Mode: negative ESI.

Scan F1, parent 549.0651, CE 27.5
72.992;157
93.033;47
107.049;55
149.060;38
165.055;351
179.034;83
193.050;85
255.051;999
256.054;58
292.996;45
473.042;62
Not annotated.

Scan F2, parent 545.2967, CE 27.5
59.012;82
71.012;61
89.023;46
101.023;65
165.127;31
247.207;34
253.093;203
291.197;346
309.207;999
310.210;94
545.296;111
Ion formula C27H45O11-; adduct and structure open.
Assigned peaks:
545.296 C27H45O11- (precursor)
309.207 C18H29O4-
291.197 C18H27O3-
253.093 C9H17O8-

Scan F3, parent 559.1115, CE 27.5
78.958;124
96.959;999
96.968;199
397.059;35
Unassigned.

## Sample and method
Study organism: Cheniella glauca
Mass spectrometer: Q Exactive
Data set: Reference metabolome of Cheniella glauca, several tissues, redundant spectra removed
